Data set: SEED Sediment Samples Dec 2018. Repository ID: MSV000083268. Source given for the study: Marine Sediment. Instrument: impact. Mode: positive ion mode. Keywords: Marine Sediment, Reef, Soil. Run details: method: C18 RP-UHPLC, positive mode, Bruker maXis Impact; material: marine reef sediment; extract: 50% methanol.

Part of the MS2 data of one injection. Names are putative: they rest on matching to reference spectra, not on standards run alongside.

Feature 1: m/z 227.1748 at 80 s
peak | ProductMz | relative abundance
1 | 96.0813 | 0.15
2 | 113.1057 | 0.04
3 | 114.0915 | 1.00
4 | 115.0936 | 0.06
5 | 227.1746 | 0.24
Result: The ion is C12H23N2O2+.
Peak assignments: 227.1746 precursor | 114.0915 C6H12NO+ (C6H11NO lost) | 96.0813 C6H10N+ (C6H13NO2 lost)

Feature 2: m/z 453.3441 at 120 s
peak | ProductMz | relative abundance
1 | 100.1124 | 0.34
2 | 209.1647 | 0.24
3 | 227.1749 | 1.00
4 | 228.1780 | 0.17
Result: The ion is C24H45N4O4+.
Peak assignments: 227.1749 C12H23N2O2+ | 209.1647 C12H21N2O+ | 100.1124 C6H14N+

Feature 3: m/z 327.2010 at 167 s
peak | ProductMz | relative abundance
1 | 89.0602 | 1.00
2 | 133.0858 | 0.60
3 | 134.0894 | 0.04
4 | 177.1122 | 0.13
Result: C14H30O8, seen as [M+H]+; assigned to heptaethylene glycol, OCCOCCOCCOCCOCCOCCOCCO. Likely class: Organooxygen compounds.
Peak assignments: 177.1122 C8H17O4+ (*CCOCCOCCOCCO) | 133.0858 C6H13O3+ (*CCOCCOCCO) | 89.0602 C4H9O2+ (*CCOCCO)
Candidates for C14H30O8 [M+H]+, with the chance of each: heptaethylene glycol, OCCOCCOCCOCCOCCOCCOCCO: 99% | not listed: 1%

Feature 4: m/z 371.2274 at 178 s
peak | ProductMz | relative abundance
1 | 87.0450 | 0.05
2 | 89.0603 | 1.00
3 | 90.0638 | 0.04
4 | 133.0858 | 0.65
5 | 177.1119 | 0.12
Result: C16H34O9, seen as [M+H]+; assigned to Octaethylene glycol, OCCOCCOCCOCCOCCOCCOCCOCCO. Likely class: Organooxygen compounds.
Peak assignments: 177.1119 C8H17O4+ (*CCOCCOCCOCCO) | 133.0858 C6H13O3+ (*CCOCCOCCO) | 89.0603 C4H9O2+ (*CCOCCO)
Candidates for C16H34O9 [M+H]+, with the chance of each: Octaethylene glycol, OCCOCCOCCOCCOCCOCCOCCOCCO: 92% | not listed: 8%

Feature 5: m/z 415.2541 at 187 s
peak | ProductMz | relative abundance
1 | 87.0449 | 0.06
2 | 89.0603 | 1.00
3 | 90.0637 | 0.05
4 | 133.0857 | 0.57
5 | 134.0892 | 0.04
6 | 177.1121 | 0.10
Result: C18H38O10, seen as [M+H]+; assigned to Nonaethylene glycol, OCCOCCOCCOCCOCCOCCOCCOCCOCCO.
Peak assignments: 177.1121 C8H17O4+ (*CCOCCOCCOCCO) | 133.0857 C6H13O3+ (*CCOCCOCCO) | 89.0603 C4H9O2+ (*CCOCCO) | 87.0449 C4H7O2+
Candidates for C18H38O10 [M+H]+, with the chance of each: Nonaethylene glycol, OCCOCCOCCOCCOCCOCCOCCOCCOCCO: 92% | not listed: 8%

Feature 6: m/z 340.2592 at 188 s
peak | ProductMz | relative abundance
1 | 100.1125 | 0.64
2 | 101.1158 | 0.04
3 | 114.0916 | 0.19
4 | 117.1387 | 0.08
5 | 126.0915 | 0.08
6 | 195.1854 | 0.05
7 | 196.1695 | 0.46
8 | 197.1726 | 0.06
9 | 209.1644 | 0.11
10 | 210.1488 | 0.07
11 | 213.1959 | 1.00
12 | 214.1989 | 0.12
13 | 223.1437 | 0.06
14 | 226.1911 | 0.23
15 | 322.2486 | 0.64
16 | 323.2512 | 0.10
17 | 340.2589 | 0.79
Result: Likely formula C18H33N3O3 ([M+H]+, ion C18H34N3O3+).
Peak assignments: 340.2589 precursor | 322.2486 C18H32N3O2+ (H2O lost) | 226.1911 C12H24N3O+ (C6H10O2 lost) | 223.1437 C12H19N2O2+ (C6H15NO lost) | 213.1959 C12H25N2O+ (C6H9NO2 lost) | 210.1488 C12H20NO2+ (C6H14N2O lost) | 209.1644 C12H21N2O+ (C6H13NO2 lost) | 196.1695 C12H22NO+ (C6H12N2O2 lost) | 195.1854 C12H23N2+ (C6H11NO3 lost) | 126.0915 C7H12NO+ | 117.1387 C6H17N2+ | 114.0916 C6H12NO+ | 100.1125 C6H14N+
Candidates for C18H33N3O3 [M+H]+, with the chance of each: O=C1CCCCCNC(=O)CCCCC(=O)NCCCCCCN1 (in silico): 17% | O=C1CCCCCNC(=O)CCCCCNC(=O)CCCCCN1: 12% | not listed: 71%

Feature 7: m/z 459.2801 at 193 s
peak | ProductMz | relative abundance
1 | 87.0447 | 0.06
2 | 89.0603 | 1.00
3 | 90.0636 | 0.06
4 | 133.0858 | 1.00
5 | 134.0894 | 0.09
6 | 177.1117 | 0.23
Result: C20H42O11, seen as [M+H]+; assigned to decaethylene glycol, OCCOCCOCCOCCOCCOCCOCCOCCOCCOCCO.
Peak assignments: 177.1117 C8H17O4+ (*CCOCCOCCOCCO) | 133.0858 C6H13O3+ (*CCOCCOCCO) | 89.0603 C4H9O2+ (*CCOCCO) | 87.0447 C4H7O2+
Candidates for C20H42O11 [M+H]+, with the chance of each: decaethylene glycol, OCCOCCOCCOCCOCCOCCOCCOCCOCCOCCO: 91% | not listed: 9%

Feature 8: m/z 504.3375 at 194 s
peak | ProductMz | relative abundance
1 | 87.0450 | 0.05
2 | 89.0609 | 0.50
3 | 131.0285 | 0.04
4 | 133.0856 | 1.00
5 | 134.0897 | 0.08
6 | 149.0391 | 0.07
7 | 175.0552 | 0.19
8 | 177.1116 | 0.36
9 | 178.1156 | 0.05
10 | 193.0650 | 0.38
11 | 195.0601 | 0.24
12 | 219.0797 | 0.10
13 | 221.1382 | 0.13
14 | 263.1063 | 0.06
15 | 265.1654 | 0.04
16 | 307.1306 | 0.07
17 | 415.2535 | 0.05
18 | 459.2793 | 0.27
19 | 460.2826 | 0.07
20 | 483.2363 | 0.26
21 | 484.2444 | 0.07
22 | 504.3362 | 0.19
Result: Likely formula C22H46O11 ([M+NH4]+, ion C22H50NO11+).
Peak assignments: 504.3362 precursor | 459.2793 C20H43O11+ (C2H7N lost) | 415.2535 C18H39O10+ (C4H11NO lost) | 221.1382 C10H21O5+ | 193.0650 C14H9O+ | 177.1116 C8H17O4+ | 133.0856 C6H13O3+
Candidates for C22H46O11 [M+NH4]+, with the chance of each: CCOCCOCCOCCOCCOCCOCCOCCOCCOCCOCCO: 43% | not listed: 57%

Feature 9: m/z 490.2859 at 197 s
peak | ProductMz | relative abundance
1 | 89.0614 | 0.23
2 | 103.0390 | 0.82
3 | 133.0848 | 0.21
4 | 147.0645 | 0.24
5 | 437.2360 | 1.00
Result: The ion is C20H44NO12+.
Peak assignments: 437.2360 C20H37O10+ (2 H2O + NH3 lost) | 147.0645 C6H11O4+ | 133.0848 C6H13O3+ | 103.0390 C4H7O3+
Candidates for C20H40O12 [M+NH4]+, with the chance of each: CC(=O)OC(O)COCCOCCOCCOCCOCCOCCOCCOCCO: 9% | O=C(CO)OCCOCCOCCOCCOCCOCCOCCOCCOCCO (in silico): 7% | not listed: 84%

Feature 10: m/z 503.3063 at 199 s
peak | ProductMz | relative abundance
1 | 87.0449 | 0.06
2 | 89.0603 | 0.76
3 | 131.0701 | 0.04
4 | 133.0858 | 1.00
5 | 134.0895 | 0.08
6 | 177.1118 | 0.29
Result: Level 2: undecaethylene glycol | C22H46O12 | [M+H]+ | OCCOCCOCCOCCOCCOCCOCCOCCOCCOCCOCCO.
Peak assignments: 177.1118 C8H17O4+ (*CCOCCOCCOCCO) | 133.0858 C6H13O3+ (*CCOCCOCCO) | 131.0701 C6H11O3+ | 89.0603 C4H9O2+ (*CCOCCO) | 87.0449 C4H7O2+

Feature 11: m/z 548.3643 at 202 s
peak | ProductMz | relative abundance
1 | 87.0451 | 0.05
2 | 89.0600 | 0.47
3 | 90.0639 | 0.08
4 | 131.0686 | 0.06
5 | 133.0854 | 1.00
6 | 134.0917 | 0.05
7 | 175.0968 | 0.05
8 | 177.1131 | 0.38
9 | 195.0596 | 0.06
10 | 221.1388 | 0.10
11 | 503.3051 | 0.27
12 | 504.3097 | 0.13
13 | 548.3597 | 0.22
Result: Likely formula C24H50O12 ([M+NH4]+, ion C24H54NO12+).
Peak assignments: 548.3597 precursor | 503.3051 C22H47O12+ (C2H7N lost) | 221.1388 C10H21O5+ | 175.0968 C8H15O4+ | 133.0854 C6H13O3+ | 89.0600 C4H9O2+
Candidates for C24H50O12 [M+NH4]+, with the chance of each: CCOCCOCCOCCOCCOCCOCCOCCOCCOCCOCCOCCO (in silico): 13% | not listed: 87%

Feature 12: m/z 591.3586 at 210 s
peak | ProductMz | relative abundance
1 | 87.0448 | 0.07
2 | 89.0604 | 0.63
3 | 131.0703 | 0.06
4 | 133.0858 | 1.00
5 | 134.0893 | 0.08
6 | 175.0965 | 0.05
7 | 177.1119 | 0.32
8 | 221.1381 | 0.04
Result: Level 2: HO-PEG13-OH | C26H54O14 | [M+H]+ | OCCOCCOCCOCCOCCOCCOCCOCCOCCOCCOCCOCCOCCO.
Peak assignments: 221.1381 C10H21O5+ (*CCOCCOCCOCCOCCO) | 177.1119 C8H17O4+ (*CCOCCOCCOCCO) | 175.0965 C8H15O4+ | 133.0858 C6H13O3+ (*CCOCCOCCO) | 131.0703 C6H11O3+ | 89.0604 C4H9O2+ (*CCOCCO) | 87.0448 C4H7O2+
